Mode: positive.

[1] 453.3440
96.0806:36 [C6H10N+]
113.1071:33 [C6H13N2+]
114.0910:213 [C6H12NO+]
209.1647:325 [C12H21N2O+]
210.1674:48
226.1913:151 [C12H24N3O+]
227.1764:86
228.1595:148 [C12H22NO3+]
229.1625:27
321.2649:28
322.2492:429 [C18H32N3O2+]
323.2515:103
339.2756:73 [C18H35N4O2+]
340.2608:98
435.3329:786 [C24H43N4O3+ (loss of H2O)]
436.3362:245
437.3392:34
453.3434:999 [C24H45N4O4+ (precursor)]
The ion is C24H45N4O4+. Likely class: Lactams. Retention time: 3.4 min.

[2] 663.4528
90.9768:30
158.9645:49
200.9528:48
226.9514:111
311.2948:59
383.1411:81 [C22H24O4P+]
439.2025:323 [C26H32O4P+]
440.2092:102 [C26H33O4P+•]
495.2660:999 [C30H40O4P+]
496.2697:334
497.2754:61
551.3292:702 [C34H48O4P+]
552.3333:257
553.3311:41
607.3906:394 [C38H56O4P+ (loss of C4H8)]
608.3954:188
609.3975:37
663.4498:155 [C42H64O4P+ (precursor)]
Putatively Tris(2,4-di-tert-butylphenyl)phosphate (C42H63O4P, [M+H]+): CC(C)(C)c1ccc(OP(=O)(Oc2ccc(C(C)(C)C)cc2C(C)(C)C)Oc2ccc(C(C)(C)C)cc2C(C)(C)C)c(C(C)(C)C)c1. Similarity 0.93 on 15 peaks. Retention time: 11.0 min.

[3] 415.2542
87.0443:64 [C4H7O2+]
89.0595:999 [C4H9O2+]
90.0622:45
133.0854:786 [C6H13O3+]
134.0888:55
177.1117:177 [C8H17O4+]
C18H38O10, [M+H]+: Nonaethylene glycol or an isomer (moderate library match). C(COCCOCCOCCO)OCCOCCOCCOCCOCCO. Retention time: 3.1 min.

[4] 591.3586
87.0439:77 [C4H7O2+]
89.0596:754 [C4H9O2+ (*CCOCCO)]
90.0621:24
131.0693:45 [C6H11O3+]
133.0854:999 [C6H13O3+ (*CCOCCOCCO)]
134.0889:76
175.0959:42 [C8H15O4+]
177.1118:311 [C8H17O4+ (*CCOCCOCCOCCO)]
221.1385:31 [C10H21O5+ (*CCOCCOCCOCCOCCO)]
HO-PEG13-OH, C26H54O14, [M+H]+, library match (level 2). SMILES OCCOCCOCCOCCOCCOCCOCCOCCOCCOCCOCCOCCOCCO. Retention time: 3.5 min.

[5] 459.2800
87.0436:69 [C4H7O2+]
89.0594:988 [C4H9O2+]
90.0627:56
131.0701:36 [C6H11O3+]
133.0855:999 [C6H13O3+]
134.0892:74
177.1114:261 [C8H17O4+]
Formula C20H42O11, ion [M+H]+. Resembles decaethylene glycol (O(CCO)CCOCCOCCOCCOCCOCCOCCOCCOCCO) but not peak for peak; possibly an isomer. Retention time: 3.2 min.

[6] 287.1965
83.0858:218 [C6H11+]
100.0764:71 [C5H10NO+]
100.1117:999 [C6H14N+]
101.0579:55
101.1111:88
102.0611:59
111.0424:102
142.1217:908 [C8H16NO+]
143.1242:131
159.1491:392 [C8H19N2O+]
160.1519:70
182.1554:287
209.1641:58 [C12H21N2O+ (loss of C2H6O3)]
210.1482:231 [C12H20NO2+ (loss of C2H7NO2)]
241.1879:277
Ion C14H27N2O4+, likely [M+H]+ of C14H26N2O4; structure open. Retention time: 3.1 min.
Ranked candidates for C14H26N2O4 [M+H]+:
  CC(=O)NCCCCCCNC(=O)CCCCC(=O)O (in silico): 23%
  something else: 77%

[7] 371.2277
87.0438:44 [C4H7O2+]
89.0596:999 [C4H9O2+]
90.0630:35
131.0693:21
133.0855:776 [C6H13O3+]
134.0900:43
177.1116:135 [C8H17O4+]
The ion is C16H35O9+. Retention time: 3.0 min.

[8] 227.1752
83.0495:70 [C5H7O+]
83.0849:153 [C6H11+]
100.0753:109 [C5H10NO+]
100.1119:999 [C6H14N+]
111.0438:105 [C6H7O2+]
112.0756:74 [C6H10NO+]
126.0915:139 [C7H12NO+]
140.1069:142 [C8H14NO+ (loss of C4H9NO)]
141.1143:306
143.1174:115 [C7H15N2O+ (loss of C5H8O)]
154.1224:882 [C9H16NO+ (loss of C3H7NO)]
155.1259:94
182.1535:954 [C11H20NO+ (loss of CH3NO)]
183.1570:94
199.1804:391 [C11H23N2O+ (loss of CO)]
209.1651:93 [C12H21N2O+ (loss of H2O)]
210.1486:92 [C12H20NO2+ (loss of NH3)]
225.1592:227
The ion is C12H23N2O2+. Retention time: 3.5 min.

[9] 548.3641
89.0594:331 [C4H9O2+]
90.0613:35
131.0733:46
133.0851:999 [C6H13O3+]
134.0892:104
175.0953:44 [C8H15O4+]
177.1127:345 [C8H17O4+]
221.1320:37
265.1612:41
309.1897:59
327.2047:37
459.2791:56 [C20H43O11+ (loss of C4H11NO)]
503.3093:268
504.3062:53
548.3585:292 [C24H54NO12+ (precursor)]
Ion C24H54NO12+, likely [M+NH4]+ of C24H50O12; structure open. Retention time: 3.3 min.
Ranked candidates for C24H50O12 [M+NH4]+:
  CCOCCOCCOCCOCCOCCOCCOCCOCCOCCOCCOCCO (in silico): 13%
  something else: 87%

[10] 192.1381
65.0388:48 [C5H5+]
91.0541:728 [C7H7+]
92.0577:43
105.0695:84 [C8H9+ (loss of C4H9NO)]
107.0490:285 [C7H7O+ (loss of C5H11N)]
109.0660:95
118.0645:94 [C8H8N+ (loss of C4H10O)]
119.0493:999 [C8H7O+ (loss of C4H11N)]
135.0436:217
192.1367:88 [C12H18NO+ (precursor)]
The ion is C12H18NO+. Retention time: 4.8 min.

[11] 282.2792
69.0701:410 [C5H9+]
79.0548:228 [C6H7+]
83.0850:999 [C6H11+]
93.0699:680 [C7H9+]
95.0852:767 [C7H11+]
97.0649:443 [C6H9O+]
97.1013:629 [C7H13+]
100.0760:435 [C5H10NO+]
107.0852:360 [C8H11+]
109.1004:479 [C8H13+]
111.0799:448 [C7H11O+]
114.0906:306 [C6H12NO+]
121.1002:564 [C9H13+]
123.1169:196 [C9H15+]
135.1151:526
149.1319:413 [C11H17+]
240.2689:377 [C16H34N+ (loss of C2H2O)]
282.2789:358 [C18H36NO+ (precursor)]
Ion C18H36NO+, likely [M+H]+ of C18H35NO; structure open. Likely class: Fatty Acyls. Retention time: 7.9 min.

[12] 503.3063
87.0439:70 [C4H7O2+]
89.0597:964 [C4H9O2+ (*CCOCCO)]
90.0628:59
131.0691:37 [C6H11O3+]
133.0857:999 [C6H13O3+ (*CCOCCOCCO)]
134.0891:100
177.1118:275 [C8H17O4+ (*CCOCCOCCOCCO)]
178.1151:31
221.1380:31 [C10H21O5+ (*CCOCCOCCOCCOCCO)]
Level 2: undecaethylene glycol | C22H46O12 | [M+H]+ | OCCOCCOCCOCCOCCOCCOCCOCCOCCOCCOCCO May be an in-source fragment of scan 9. Retention time: 3.3 min.

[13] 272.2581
86.0600:102 [C4H8NO+]
88.0754:31
100.0747:105 [C5H10NO+]
101.0795:22
118.0864:25
254.2476:999 [C16H32NO+ (loss of H2O)]
255.2505:114
256.2664:50
272.2598:178 [C16H34NO2+ (precursor)]
Ion C16H34NO2+, likely [M+H]+ of C16H33NO2; structure open. Retention time: 5.4 min.
Ranked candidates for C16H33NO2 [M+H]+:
  CCCCCCCCCCCCN1CCOC(O)C1 (in silico): 11%
  something else: 89%

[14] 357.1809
213.0986:41
228.0577:38
239.0807:31
241.0937:91
243.0773:172
244.0851:197
245.0867:69
269.1639:130 [C17H21N2O+ (loss of C3H4O3)]
285.1230:500 [C16H17N2O3+ (loss of C4H8O)]
286.1259:105
297.1599:999 [C18H21N2O2+ (loss of C2H4O2)]
298.1629:183
299.1391:107 [C17H19N2O3+ (loss of C3H6O)]
300.1481:109
301.1513:50
311.1746:68 [C19H23N2O2+ (loss of CH2O2)]
339.1731:39
357.1813:49 [C20H25N2O4+ (precursor)]
The ion is C20H25N2O4+. Retention time: 3.5 min.

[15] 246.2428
70.0653:63
88.0757:162
102.0912:58
106.0859:127
179.0024:13
184.2080:19
202.2160:42 [C12H28NO+ (loss of C2H4O)]
228.2316:254 [C14H30NO+ (loss of H2O)]
229.2357:27
244.2054:23
246.2424:999 [C14H32NO2+ (precursor)]
The ion is C14H32NO2+. Retention time: 4.6 min.

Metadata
Source given for the study: Marine Sediment
Mass spectrometer: impact
Sample: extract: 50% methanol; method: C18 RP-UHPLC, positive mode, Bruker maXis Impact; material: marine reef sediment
Title: SEED Sediment Samples Dec 2018
